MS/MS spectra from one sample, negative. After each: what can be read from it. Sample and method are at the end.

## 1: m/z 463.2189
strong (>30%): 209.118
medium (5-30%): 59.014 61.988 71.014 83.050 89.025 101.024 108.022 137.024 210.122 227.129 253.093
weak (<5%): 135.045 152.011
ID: Ion C21H35O11-, likely [M-H]- of C21H36O11; structure open. Energy setting: 27.5.
Peak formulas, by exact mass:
  59.014 C2H3O2-
  71.014 C3H3O2-
  83.050 C5H7O-
  89.025 C3H5O3-
  101.024 C4H5O3-
  135.045 C8H7O2-
  137.024 C7H5O3-
  209.118 C12H17O3-
  227.129 C12H19O4-
  253.093 C9H17O8-

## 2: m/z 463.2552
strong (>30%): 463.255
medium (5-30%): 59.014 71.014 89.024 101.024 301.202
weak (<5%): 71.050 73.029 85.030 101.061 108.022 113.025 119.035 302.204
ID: Ion C22H39O10-, likely [M-H]- of C22H40O10; structure open. Energy setting: 27.5.
Peak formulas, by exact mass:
  59.014 C2H3O2-
  71.014 C3H3O2-
  71.050 C4H7O-
  73.029 C3H5O2-
  85.030 C4H5O2-
  89.024 C3H5O3-
  101.024 C4H5O3-
  101.061 C5H9O2-
  113.025 C5H5O3-
  119.035 C4H7O4-
  301.202 C16H29O5-
  463.255 C22H39O10- precursor

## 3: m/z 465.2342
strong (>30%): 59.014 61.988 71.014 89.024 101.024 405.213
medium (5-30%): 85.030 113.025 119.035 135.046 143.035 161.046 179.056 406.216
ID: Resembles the [M+HCOO]- spectrum of a known compound (CC(O)C=CC1(O)C(C)C(OC2OC(CO)C(O)C(O)C2O)C(O)CC1(C)C, m/z 451.2185); the precursor differs by +CH2. Ion C21H37O11-, neutral C20H36O9. Probably one more CH2 (methylated form or homolog); the site is not known. The link is tentative. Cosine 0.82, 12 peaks. Energy setting: 27.5.
Peak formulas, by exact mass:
  59.014 C2H3O2-
  71.014 C3H3O2-
  85.030 C4H5O2-
  89.024 C3H5O3-
  101.024 C4H5O3-
  113.025 C5H5O3-
  119.035 C4H7O4-
  143.035 C6H7O4-
  161.046 C6H9O5-
  179.056 C6H11O6-
  405.213 C19H33O9- (C2H4O2 lost)

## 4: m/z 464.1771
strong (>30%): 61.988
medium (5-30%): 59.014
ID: The ion is best explained as C19H30NO12-. Energy setting: 27.5.
Peak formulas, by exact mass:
  59.014 C2H3O2-

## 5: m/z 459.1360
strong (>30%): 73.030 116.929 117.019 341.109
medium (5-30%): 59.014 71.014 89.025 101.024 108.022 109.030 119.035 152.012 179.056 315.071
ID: The ion is C16H27O15-. Energy setting: 27.5.
Peak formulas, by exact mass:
  59.014 C2H3O2-
  71.014 C3H3O2-
  73.030 C3H5O2-
  89.025 C3H5O3-
  101.024 C4H5O3-
  108.022 C6H4O2-•
  109.030 C6H5O2-
  117.019 C4H5O4-
  119.035 C4H7O4-
  152.012 C7H4O4-•
  179.056 C6H11O6-

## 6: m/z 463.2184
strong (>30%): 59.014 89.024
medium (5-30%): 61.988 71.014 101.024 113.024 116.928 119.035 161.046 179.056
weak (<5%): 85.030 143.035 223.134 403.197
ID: The ion is C21H35O11-. Class: Prenol lipids. Energy setting: 27.5.
Peak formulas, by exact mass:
  59.014 C2H3O2-
  71.014 C3H3O2-
  85.030 C4H5O2-
  89.024 C3H5O3-
  101.024 C4H5O3-
  113.024 C5H5O3-
  119.035 C4H7O4-
  161.046 C6H9O5-
  179.056 C6H11O6-
  403.197 C19H31O9- (C2H4O2 lost)

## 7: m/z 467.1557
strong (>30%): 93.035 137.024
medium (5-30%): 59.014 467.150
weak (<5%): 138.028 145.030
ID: Ion C22H27O11-, likely [M-H]- of C22H28O11; structure open. Energy setting: 27.5.
Candidates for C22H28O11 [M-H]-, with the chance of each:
  CC1(O)CC(OC(=O)c2ccc(O)cc2)C2C=COC(OC3OC(CO)C(O)C(O)C3O)C21, p=0.13
  O=C(OCC1OC(OC2CC3(O)COC4OCCC2C43)C(O)C(O)C1O)c1ccc(O)cc1, p=0.07
  not listed, p=0.80
Peak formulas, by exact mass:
  59.014 C2H3O2-
  93.035 C6H5O-
  137.024 C7H5O3-
  145.030 C9H5O2-

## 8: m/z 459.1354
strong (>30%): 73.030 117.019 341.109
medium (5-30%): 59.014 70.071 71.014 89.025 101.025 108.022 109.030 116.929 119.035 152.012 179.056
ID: The ion is C16H27O15-. Energy setting: 27.5.
Peak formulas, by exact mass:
  59.014 C2H3O2-
  71.014 C3H3O2-
  73.030 C3H5O2-
  89.025 C3H5O3-
  101.025 C4H5O3-
  108.022 C6H4O2-•
  109.030 C6H5O2-
  117.019 C4H5O4-
  119.035 C4H7O4-
  152.012 C7H4O4-•
  179.056 C6H11O6-
  341.109 C12H21O11-

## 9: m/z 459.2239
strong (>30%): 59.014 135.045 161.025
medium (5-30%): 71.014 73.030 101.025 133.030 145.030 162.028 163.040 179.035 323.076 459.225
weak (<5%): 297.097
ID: The ion is C22H35O10-. Energy setting: 27.5.
Peak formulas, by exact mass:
  59.014 C2H3O2-
  71.014 C3H3O2-
  73.030 C3H5O2-
  101.025 C4H5O3-
  133.030 C8H5O2-
  135.045 C8H7O2-
  145.030 C9H5O2-
  161.025 C9H5O3-
  163.040 C9H7O3-
  179.035 C9H7O4-
  459.225 C22H35O10- precursor

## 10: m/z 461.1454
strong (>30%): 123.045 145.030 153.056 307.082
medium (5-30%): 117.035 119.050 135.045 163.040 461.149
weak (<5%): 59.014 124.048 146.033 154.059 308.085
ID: The ion is C23H25O10-. Class: Cinnamic acids and derivatives. Energy setting: 27.5.
Peak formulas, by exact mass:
  117.035 C8H5O-
  119.050 C8H7O-
  123.045 C7H7O2-
  135.045 C8H7O2-
  145.030 C9H5O2-
  153.056 C8H9O3-
  163.040 C9H7O3-
  307.082 C15H15O7-
  461.149 C23H25O10- precursor

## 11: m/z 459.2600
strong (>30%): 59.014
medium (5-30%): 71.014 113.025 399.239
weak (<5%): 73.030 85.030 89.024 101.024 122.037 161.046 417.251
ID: Ion C23H39O9-, likely [M-H]- of C23H40O9; structure open. Energy setting: 27.5.
Peak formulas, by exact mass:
  59.014 C2H3O2-
  71.014 C3H3O2-
  85.030 C4H5O2-
  101.024 C4H5O3-
  113.025 C5H5O3-
  399.239 C21H35O7- (C2H4O2 lost)

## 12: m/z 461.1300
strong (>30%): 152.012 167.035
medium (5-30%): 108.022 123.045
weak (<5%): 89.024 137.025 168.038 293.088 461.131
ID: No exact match. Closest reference: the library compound, COc1cc(C=CC(=O)O)ccc1OC1OC(CO)C(O)C(O)C1OC1OCC(O)(CO)C1O ([M-H]- 487.1457), shifted by -26.0157 (-C2H2). Formula C19H26O13, [M-H]-. Suggests C2H2 fewer. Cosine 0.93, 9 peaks. Energy setting: 27.5.
Peak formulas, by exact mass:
  89.024 C3H5O3-
  108.022 C6H4O2-•
  123.045 C7H7O2-
  137.025 C7H5O3-
  152.012 C7H4O4-•
  167.035 C8H7O4-
  461.131 C19H25O13- precursor

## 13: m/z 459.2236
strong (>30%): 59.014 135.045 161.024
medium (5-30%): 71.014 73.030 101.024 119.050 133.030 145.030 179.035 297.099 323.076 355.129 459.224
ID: The ion is C22H35O10-. Energy setting: 27.5.
Peak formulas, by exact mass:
  59.014 C2H3O2-
  71.014 C3H3O2-
  73.030 C3H5O2-
  101.024 C4H5O3-
  119.050 C8H7O-
  133.030 C8H5O2-
  135.045 C8H7O2-
  145.030 C9H5O2-
  161.024 C9H5O3-
  179.035 C9H7O4-
  297.099 C14H17O7-
  459.224 C22H35O10- precursor

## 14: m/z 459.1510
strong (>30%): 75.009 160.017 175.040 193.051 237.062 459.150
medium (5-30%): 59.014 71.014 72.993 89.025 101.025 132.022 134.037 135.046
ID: Ion C20H27O12-, likely [M-H]- of C20H28O12; structure open. Class: Fatty Acyls. Energy setting: 27.5.
Candidates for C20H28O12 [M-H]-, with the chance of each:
  COc1cc(C=CC(=O)OCC2OC(OCC(O)C(O)CO)C(O)C(O)C2O)ccc1O (in silico), p=0.19
  not listed, p=0.81
Peak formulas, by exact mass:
  59.014 C2H3O2-
  71.014 C3H3O2-
  72.993 C2HO3-
  75.009 C2H3O3-
  89.025 C3H5O3-
  101.025 C4H5O3-
  134.037 C8H6O2-•
  135.046 C8H7O2-
  175.040 C10H7O3-
  193.051 C10H9O4-
  237.062 C8H13O8-
  459.150 C20H27O12- precursor

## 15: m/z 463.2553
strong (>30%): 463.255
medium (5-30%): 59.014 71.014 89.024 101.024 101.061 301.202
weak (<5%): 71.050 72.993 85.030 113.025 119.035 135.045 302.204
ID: Ion C22H39O10-, likely [M-H]- of C22H40O10; structure open. Energy setting: 27.5.
Peak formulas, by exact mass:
  59.014 C2H3O2-
  71.014 C3H3O2-
  71.050 C4H7O-
  72.993 C2HO3-
  85.030 C4H5O2-
  89.024 C3H5O3-
  101.024 C4H5O3-
  101.061 C5H9O2-
  113.025 C5H5O3-
  119.035 C4H7O4-
  135.045 C8H7O2-
  301.202 C16H29O5-
  463.255 C22H39O10- precursor

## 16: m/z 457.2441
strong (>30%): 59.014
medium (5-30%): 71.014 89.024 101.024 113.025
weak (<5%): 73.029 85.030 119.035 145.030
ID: Ion C23H37O9-, likely [M-H]- of C23H38O9; structure open. Energy setting: 27.5.
Peak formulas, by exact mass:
  59.014 C2H3O2-
  71.014 C3H3O2-
  73.029 C3H5O2-
  89.024 C3H5O3-
  101.024 C4H5O3-
  113.025 C5H5O3-
  119.035 C4H7O4-

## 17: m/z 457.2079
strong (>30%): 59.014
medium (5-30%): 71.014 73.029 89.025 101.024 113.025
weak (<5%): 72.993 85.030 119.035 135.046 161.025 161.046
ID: The ion is C22H33O10-. Energy setting: 27.5.
Candidates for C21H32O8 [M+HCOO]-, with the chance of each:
  CC(=O)OCC1OC(OC(C)C=CC2C(C)=CC(=O)CC2(C)C)C(O)C(O)C1O, p=0.43
  CC(=O)OC1C(OC(C)C=CC2C(C)=CC(=O)CC2(C)C)OC(CO)C(O)C1O (in silico), p=0.03
  not listed, p=0.54
Peak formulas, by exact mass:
  59.014 C2H3O2-
  71.014 C3H3O2-
  73.029 C3H5O2-
  89.025 C3H5O3-
  101.024 C4H5O3-
  113.025 C5H5O3-

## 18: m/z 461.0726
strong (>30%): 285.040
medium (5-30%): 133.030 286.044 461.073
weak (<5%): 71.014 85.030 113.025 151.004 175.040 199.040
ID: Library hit: Luteolin 7-glucuronide; C21H18O12; [M-H]-; O=C(O)C1OC(Oc2cc(O)c3c(=O)cc(-c4ccc(O)c(O)c4)oc3c2)C(O)C(O)C1O. Alternative with the same formula: Luteolin 3'-o-glucuronide (O=C(O)C1OC(Oc2cc(-c3cc(=O)c4c(O)cc(O)cc4o3)ccc2O)C(O)C(O)C1O). Compound class: Flavonoids. Energy setting: 27.5.
Peak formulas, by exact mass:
  71.014 C3H3O2-
  85.030 C4H5O2-
  113.025 C5H5O3-
  133.030 C8H5O2-
  175.040 C10H7O3-
  199.040 C12H7O3-
  285.040 C15H9O6-
  461.073 C21H17O12- precursor

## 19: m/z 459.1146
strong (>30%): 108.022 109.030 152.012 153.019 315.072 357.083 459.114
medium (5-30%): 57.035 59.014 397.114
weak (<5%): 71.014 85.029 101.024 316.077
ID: Ion C19H23O13-, likely [M-H]- of C19H24O13; structure open. Energy setting: 27.5.
Peak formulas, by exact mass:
  57.035 C3H5O-
  59.014 C2H3O2-
  71.014 C3H3O2-
  85.029 C4H5O2-
  101.024 C4H5O3-
  108.022 C6H4O2-•
  109.030 C6H5O2-
  152.012 C7H4O4-•
  153.019 C7H5O4-
  315.072 C13H15O9-
  357.083 C15H17O10-
  397.114 C18H21O10- (CH2O3 lost)
  459.114 C19H23O13- precursor

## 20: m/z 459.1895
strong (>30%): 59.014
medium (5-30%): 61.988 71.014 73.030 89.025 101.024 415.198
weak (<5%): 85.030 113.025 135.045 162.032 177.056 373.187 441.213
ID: Ion C21H31O11-, likely [M-H]- of C21H32O11; structure open. Energy setting: 27.5.
Peak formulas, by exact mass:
  59.014 C2H3O2-
  71.014 C3H3O2-
  73.030 C3H5O2-
  89.025 C3H5O3-
  101.024 C4H5O3-
  113.025 C5H5O3-
  373.187 C18H29O8- (C3H2O3 lost)
  415.198 C20H31O9- (CO2 lost)

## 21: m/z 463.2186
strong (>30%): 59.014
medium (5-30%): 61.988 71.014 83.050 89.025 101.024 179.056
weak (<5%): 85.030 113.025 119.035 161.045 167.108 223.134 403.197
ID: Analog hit: Geranyl 6-O-alpha-L-arabinofuranosyl-beta-D-glucopyranoside | CC(C)=CCCC(C)=CCOC1OC(COC2OC(CO)C(O)C2O)C(O)C(O)C1O | [M-H]- | delta +15.9949 | +O. Likely C21H36O11, observed as [M-H]-. The link is tentative. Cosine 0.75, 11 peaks. Energy setting: 27.5.
Peak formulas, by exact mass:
  59.014 C2H3O2-
  71.014 C3H3O2-
  85.030 C4H5O2-
  89.025 C3H5O3-
  101.024 C4H5O3-
  113.025 C5H5O3-

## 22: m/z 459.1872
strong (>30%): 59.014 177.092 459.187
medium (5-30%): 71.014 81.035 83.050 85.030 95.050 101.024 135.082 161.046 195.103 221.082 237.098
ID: Ion C21H31O11-, likely [M-H]- of C21H32O11; structure open. Energy setting: 27.5.
Peak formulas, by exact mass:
  59.014 C2H3O2-
  71.014 C3H3O2-
  81.035 C5H5O-
  83.050 C5H7O-
  85.030 C4H5O2-
  95.050 C6H7O-
  101.024 C4H5O3-
  135.082 C9H11O-
  161.046 C6H9O5-
  177.092 C11H13O2-
  195.103 C11H15O3-
  221.082 C12H13O4-
  237.098 C9H17O7-
  459.187 C21H31O11- precursor

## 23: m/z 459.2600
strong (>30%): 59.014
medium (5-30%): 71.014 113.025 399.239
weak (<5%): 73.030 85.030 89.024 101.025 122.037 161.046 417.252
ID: The ion is C23H39O9-. Energy setting: 27.5.
Peak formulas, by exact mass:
  59.014 C2H3O2-
  71.014 C3H3O2-
  85.030 C4H5O2-
  113.025 C5H5O3-
  399.239 C21H35O7- (C2H4O2 lost)

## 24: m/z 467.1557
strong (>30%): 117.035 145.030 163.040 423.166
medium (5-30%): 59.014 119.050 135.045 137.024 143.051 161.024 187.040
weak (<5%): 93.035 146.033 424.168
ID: Ion C22H27O11-, likely [M-H]- of C22H28O11; structure open. Energy setting: 27.5.
Peak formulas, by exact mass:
  59.014 C2H3O2-
  117.035 C8H5O-
  119.050 C8H7O-
  135.045 C8H7O2-
  137.024 C7H5O3-
  143.051 C10H7O-
  145.030 C9H5O2-
  161.024 C9H5O3-
  163.040 C9H7O3-
  187.040 C11H7O3-
  423.166 C21H27O9- (CO2 lost)

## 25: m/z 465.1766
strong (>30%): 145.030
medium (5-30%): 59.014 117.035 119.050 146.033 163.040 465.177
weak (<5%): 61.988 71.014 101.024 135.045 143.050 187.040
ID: Ion C23H29O10-, likely [M-H]- of C23H30O10; structure open. Class: Cinnamic acids and derivatives. Energy setting: 27.5.
Peak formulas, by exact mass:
  59.014 C2H3O2-
  117.035 C8H5O-
  119.050 C8H7O-
  145.030 C9H5O2-
  163.040 C9H7O3-
  465.177 C23H29O10- precursor

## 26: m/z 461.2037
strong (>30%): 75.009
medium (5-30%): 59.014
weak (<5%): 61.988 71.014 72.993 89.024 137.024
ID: The ion is C21H33O11-. Energy setting: 27.5.
Peak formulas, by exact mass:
  59.014 C2H3O2-
  75.009 C2H3O3-
  137.024 C7H5O3-

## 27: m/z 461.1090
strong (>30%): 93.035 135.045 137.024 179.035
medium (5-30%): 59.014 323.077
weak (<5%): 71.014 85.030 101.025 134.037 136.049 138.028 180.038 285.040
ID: Ion C22H21O11-, likely [M-H]- of C22H22O11; structure open. Energy setting: 27.5.
Peak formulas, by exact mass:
  59.014 C2H3O2-
  93.035 C6H5O-
  135.045 C8H7O2-
  137.024 C7H5O3-
  179.035 C9H7O4-

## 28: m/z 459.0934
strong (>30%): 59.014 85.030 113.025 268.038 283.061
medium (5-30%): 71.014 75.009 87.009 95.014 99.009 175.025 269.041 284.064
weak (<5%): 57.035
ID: Ion C22H19O11-, likely [M-H]- of C22H20O11; structure open. Class: Flavonoids. Energy setting: 27.5.
Candidates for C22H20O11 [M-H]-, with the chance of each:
  Wogonoside, COc1c(OC2OC(C(=O)O)C(O)C(O)C2O)cc(O)c2c(=O)cc(-c3ccccc3)oc12, p=0.20
  Oroxyloside, COc1c(OC2OC(C(=O)O)C(O)C(O)C2O)cc2oc(-c3ccccc3)cc(=O)c2c1O, p=0.09
  COc1c(O)c(OC2OC(C(=O)O)C(O)C(O)C2O)cc2oc(-c3ccccc3)cc(=O)c12, p=0.04
  not listed, p=0.67
Peak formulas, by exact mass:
  57.035 C3H5O-
  59.014 C2H3O2-
  71.014 C3H3O2-
  75.009 C2H3O3-
  85.030 C4H5O2-
  87.009 C3H3O3-
  95.014 C5H3O2-
  99.009 C4H3O3-
  113.025 C5H5O3-
  175.025 C6H7O6-
  268.038 C15H8O5-•
  283.061 C16H11O5-

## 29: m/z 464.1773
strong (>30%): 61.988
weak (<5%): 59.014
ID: Formula only (level 4): ion C19H30NO12-; adduct uncertain. Energy setting: 27.5.
Peak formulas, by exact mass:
  59.014 C2H3O2-

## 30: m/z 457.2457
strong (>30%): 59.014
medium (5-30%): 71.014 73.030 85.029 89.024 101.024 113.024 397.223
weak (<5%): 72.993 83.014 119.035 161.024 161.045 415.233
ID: Ion C23H37O9-, likely [M-H]- of C23H38O9; structure open. Energy setting: 27.5.
Peak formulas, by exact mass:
  59.014 C2H3O2-
  71.014 C3H3O2-
  73.030 C3H5O2-
  85.029 C4H5O2-
  89.024 C3H5O3-
  101.024 C4H5O3-
  113.024 C5H5O3-
  397.223 C21H33O7- (C2H4O2 lost)

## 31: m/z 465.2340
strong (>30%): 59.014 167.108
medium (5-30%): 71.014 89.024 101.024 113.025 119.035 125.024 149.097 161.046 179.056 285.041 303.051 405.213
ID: The ion is C21H37O11-. Energy setting: 27.5.
Peak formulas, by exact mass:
  59.014 C2H3O2-
  71.014 C3H3O2-
  89.024 C3H5O3-
  101.024 C4H5O3-
  113.025 C5H5O3-
  119.035 C4H7O4-
  125.024 C6H5O3-
  149.097 C10H13O-
  161.046 C6H9O5-
  167.108 C10H15O2-
  179.056 C6H11O6-
  405.213 C19H33O9- (C2H4O2 lost)

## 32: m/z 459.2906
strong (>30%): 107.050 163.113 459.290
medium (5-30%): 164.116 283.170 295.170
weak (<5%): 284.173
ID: Ion C31H39O3-, likely [M-H]- of C31H40O3; structure open. Class: Benzene and substituted derivatives. Energy setting: 27.5.
Candidates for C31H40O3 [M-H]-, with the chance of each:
  Cc1cc(Cc2cc(C)cc(C(C)(C)C)c2O)c(O)c(Cc2cc(C)cc(C(C)(C)C)c2O)c1, p=0.48
  CCCCc1cc(C)cc(Cc2cc(C)cc(Cc3cc(C)cc(CCCC)c3O)c2O)c1O, p=0.05
  not listed, p=0.47
Peak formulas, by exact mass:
  107.050 C7H7O-
  163.113 C11H15O-
  283.170 C19H23O2-
  295.170 C20H23O2-
  459.290 C31H39O3- precursor

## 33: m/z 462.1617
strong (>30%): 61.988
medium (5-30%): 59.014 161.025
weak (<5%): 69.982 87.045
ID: Level 4: C19H28NO12-. Energy setting: 27.5.
Peak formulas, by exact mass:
  59.014 C2H3O2-
  161.025 C9H5O3-

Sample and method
Species named by the depositors: Perilla frutescens
Acquired on: Q Exactive
Dataset: Reference metabolome of Perilla frutescens, several tissues, redundant spectra removed
